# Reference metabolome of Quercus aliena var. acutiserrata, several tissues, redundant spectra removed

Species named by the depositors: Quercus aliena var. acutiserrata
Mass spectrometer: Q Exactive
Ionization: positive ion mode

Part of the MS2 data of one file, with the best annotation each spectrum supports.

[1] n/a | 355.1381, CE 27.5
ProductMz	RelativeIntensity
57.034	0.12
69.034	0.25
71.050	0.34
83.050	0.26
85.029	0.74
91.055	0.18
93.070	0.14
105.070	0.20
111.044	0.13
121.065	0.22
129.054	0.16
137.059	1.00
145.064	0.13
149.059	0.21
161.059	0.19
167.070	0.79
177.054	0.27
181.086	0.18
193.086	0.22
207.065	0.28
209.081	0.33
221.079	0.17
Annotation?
The ion is C17H23O8+. Estimated probability 0.99.
Fragment ions: 57.034 C3H5O+; 69.034 C4H5O+; 71.050 C4H7O+; 83.050 C5H7O+; 85.029 C4H5O2+; 91.055 C7H7+; 93.070 C7H9+; 105.070 C8H9+; 111.044 C6H7O2+; 121.065 C8H9O+; 129.054 C6H9O3+; 137.059 C8H9O2+; 145.064 C10H9O+; 149.059 C9H9O2+; 161.059 C10H9O2+; 167.070 C9H11O3+; 177.054 C10H9O3+; 181.086 C10H13O3+; 193.086 C11H13O3+; 207.065 C11H11O4+; 209.081 C11H13O4+

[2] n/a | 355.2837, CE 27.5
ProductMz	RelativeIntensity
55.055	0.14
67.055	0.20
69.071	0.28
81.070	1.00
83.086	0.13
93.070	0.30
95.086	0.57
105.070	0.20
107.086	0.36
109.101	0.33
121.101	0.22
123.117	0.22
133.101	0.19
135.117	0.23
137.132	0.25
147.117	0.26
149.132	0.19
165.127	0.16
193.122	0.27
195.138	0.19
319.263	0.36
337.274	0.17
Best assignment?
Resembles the [M+H]+ spectrum of FA 20:2 (m/z 309.2788); the precursor differs by +CH2O2. 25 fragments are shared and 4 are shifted. Ion C21H39O4+, neutral C21H38O4. The scaffold is a hypothesis.
Fragment ions: 67.055 C5H7+; 81.070 C6H9+; 83.086 C6H11+; 93.070 C7H9+; 95.086 C7H11+; 105.070 C8H9+; 107.086 C8H11+; 109.101 C8H13+; 121.101 C9H13+; 123.117 C9H15+; 133.101 C10H13+; 135.117 C10H15+; 137.132 C10H17+; 147.117 C11H15+; 149.132 C11H17+; 193.122 C12H17O2+; 195.138 C12H19O2+; 319.263 C21H35O2+ (loss of 2 H2O); 337.274 C21H37O3+ (loss of H2O)

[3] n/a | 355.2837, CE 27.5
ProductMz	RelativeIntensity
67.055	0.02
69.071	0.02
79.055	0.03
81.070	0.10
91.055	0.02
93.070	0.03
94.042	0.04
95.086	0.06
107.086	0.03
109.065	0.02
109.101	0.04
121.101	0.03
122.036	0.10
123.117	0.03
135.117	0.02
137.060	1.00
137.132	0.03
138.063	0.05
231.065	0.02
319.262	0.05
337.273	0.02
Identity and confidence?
Ion C21H39O4+, likely [M+H]+ of C21H38O4; structure open. Estimated probability 0.85.
Structure candidates for C21H38O4 [M+H]+, most likely first: Rioprostil, CCCCC(C)(O)CC=CC1C(O)CC(=O)C1CCCCCCCO: 15%; something else: 85%
Fragment ions: 81.070 C6H9+; 95.086 C7H11+; 109.101 C8H13+; 137.060 C8H9O2+; 319.262 C21H35O2+ (loss of 2 H2O)
